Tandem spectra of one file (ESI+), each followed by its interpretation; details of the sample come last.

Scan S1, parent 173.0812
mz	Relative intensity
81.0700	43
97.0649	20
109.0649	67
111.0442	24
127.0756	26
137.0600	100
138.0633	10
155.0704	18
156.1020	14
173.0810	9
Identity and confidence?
The ion is C8H13O4+. RT 83 s.
Assigned peaks: 81.0700 = C6H9+; 97.0649 = C6H9O+; 109.0649 = C7H9O+; 111.0442 = C6H7O2+; 127.0756 = C7H11O2+; 137.0600 = C8H9O2+; 155.0704 = C8H11O3+; 173.0810 = C8H13O4+ (precursor)

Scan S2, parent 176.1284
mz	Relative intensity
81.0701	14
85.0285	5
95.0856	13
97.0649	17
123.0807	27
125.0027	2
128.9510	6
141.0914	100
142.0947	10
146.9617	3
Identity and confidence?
Ion C8H18NO3+, likely [M+NH4]+ of C8H14O3; structure open. RT 86 s.
Assigned peaks: 81.0701 = C6H9+; 85.0285 = C4H5O2+; 95.0856 = C7H11+; 97.0649 = C6H9O+; 123.0807 = C8H11O+; 141.0914 = C8H13O2+

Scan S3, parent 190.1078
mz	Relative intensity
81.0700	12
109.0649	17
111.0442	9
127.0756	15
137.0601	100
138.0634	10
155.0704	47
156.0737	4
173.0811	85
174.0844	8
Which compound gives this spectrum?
The ion is C8H16NO4+. RT 87 s.
Assigned peaks: 81.0700 = C6H9+; 109.0649 = C7H9O+; 111.0442 = C6H7O2+; 127.0756 = C7H11O2+; 137.0601 = C8H9O2+; 155.0704 = C8H11O3+; 173.0811 = C8H13O4+

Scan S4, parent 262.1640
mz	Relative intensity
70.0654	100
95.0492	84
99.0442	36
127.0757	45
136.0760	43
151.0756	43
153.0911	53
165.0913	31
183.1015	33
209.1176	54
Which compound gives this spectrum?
The ion is C12H24NO5+. RT 88 s.
Assigned peaks: 95.0492 = C6H7O+; 99.0442 = C5H7O2+; 127.0757 = C7H11O2+; 151.0756 = C9H11O2+; 153.0911 = C9H13O2+; 165.0913 = C10H13O2+; 183.1015 = C10H15O3+; 209.1176 = C12H17O3+

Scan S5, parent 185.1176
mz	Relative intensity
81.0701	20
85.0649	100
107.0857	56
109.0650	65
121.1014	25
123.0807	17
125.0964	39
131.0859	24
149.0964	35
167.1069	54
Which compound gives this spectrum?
The ion is C10H17O3+. RT 89 s.
Assigned peaks: 81.0701 = C6H9+; 85.0649 = C5H9O+; 107.0857 = C8H11+; 109.0650 = C7H9O+; 121.1014 = C9H13+; 123.0807 = C8H11O+; 125.0964 = C8H13O+; 131.0859 = C10H11+; 149.0964 = C10H13O+; 167.1069 = C10H15O2+

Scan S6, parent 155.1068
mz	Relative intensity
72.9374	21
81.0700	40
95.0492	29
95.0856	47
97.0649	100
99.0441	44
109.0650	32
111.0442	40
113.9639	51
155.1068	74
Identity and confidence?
The ion is C9H15O2+. RT 91 s.
Assigned peaks: 81.0700 = C6H9+; 95.0492 = C6H7O+; 95.0856 = C7H11+; 97.0649 = C6H9O+; 99.0441 = C5H7O2+; 109.0650 = C7H9O+; 111.0442 = C6H7O2+; 155.1068 = C9H15O2+ (precursor)

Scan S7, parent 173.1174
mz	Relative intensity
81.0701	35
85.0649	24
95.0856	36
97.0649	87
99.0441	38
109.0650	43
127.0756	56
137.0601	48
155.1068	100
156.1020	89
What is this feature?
Ion C9H17O3+, likely [M+H]+ of C9H16O3; structure open. RT 93 s.
Assigned peaks: 81.0701 = C6H9+; 85.0649 = C5H9O+; 95.0856 = C7H11+; 97.0649 = C6H9O+; 99.0441 = C5H7O2+; 109.0650 = C7H9O+; 127.0756 = C7H11O2+; 155.1068 = C9H15O2+

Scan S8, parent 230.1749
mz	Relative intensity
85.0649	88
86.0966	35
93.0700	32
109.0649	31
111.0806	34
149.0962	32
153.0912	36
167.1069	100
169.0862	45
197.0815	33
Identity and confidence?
The ion is C12H24NO3+. RT 93 s.
Assigned peaks: 85.0649 = C5H9O+; 93.0700 = C7H9+; 109.0649 = C7H9O+; 111.0806 = C7H11O+; 149.0962 = C10H13O+; 153.0912 = C9H13O2+; 167.1069 = C10H15O2+

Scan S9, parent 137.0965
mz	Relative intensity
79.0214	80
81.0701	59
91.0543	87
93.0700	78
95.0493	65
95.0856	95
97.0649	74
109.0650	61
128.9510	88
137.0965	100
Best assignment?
The ion is C9H13O+. Possibly formed in the source. RT 94 s.
Assigned peaks: 81.0701 = C6H9+; 91.0543 = C7H7+; 93.0700 = C7H9+; 95.0493 = C6H7O+; 95.0856 = C7H11+; 97.0649 = C6H9O+; 109.0650 = C7H9O+; 137.0965 = C9H13O+ (precursor)

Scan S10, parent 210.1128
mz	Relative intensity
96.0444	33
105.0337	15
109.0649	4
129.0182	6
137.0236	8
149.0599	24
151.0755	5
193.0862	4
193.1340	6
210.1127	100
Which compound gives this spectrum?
The ion is C11H16NO3+. RT 97 s.
Assigned peaks: 96.0444 = C5H6NO+; 105.0337 = C7H5O+; 109.0649 = C7H9O+; 137.0236 = C7H5O3+; 149.0599 = C9H9O2+; 151.0755 = C9H11O2+; 193.0862 = C11H13O3+; 210.1127 = C11H16NO3+ (precursor)

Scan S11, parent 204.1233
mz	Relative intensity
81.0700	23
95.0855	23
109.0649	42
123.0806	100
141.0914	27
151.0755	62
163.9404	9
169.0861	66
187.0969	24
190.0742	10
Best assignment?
The ion is C9H18NO4+. RT 99 s.
Assigned peaks: 81.0700 = C6H9+; 95.0855 = C7H11+; 109.0649 = C7H9O+; 123.0806 = C8H11O+; 141.0914 = C8H13O2+; 151.0755 = C9H11O2+; 169.0861 = C9H13O3+; 187.0969 = C9H15O4+

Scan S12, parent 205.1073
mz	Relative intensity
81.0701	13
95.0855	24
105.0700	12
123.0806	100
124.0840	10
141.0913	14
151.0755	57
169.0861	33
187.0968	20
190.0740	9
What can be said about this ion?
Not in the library, but it fragments like Hydroxysebacic acid (O=C(O)CCCCCCC(O)CC(=O)O) offset by -14.0157 = -CH2. That gives C9H16O5 ([M+H]+). The link is tentative. RT 101 s.
Assigned peaks: 81.0701 = C6H9+; 95.0855 = C7H11+; 105.0700 = C8H9+; 123.0806 = C8H11O+; 141.0913 = C8H13O2+; 151.0755 = C9H11O2+; 169.0861 = C9H13O3+; 187.0968 = C9H15O4+
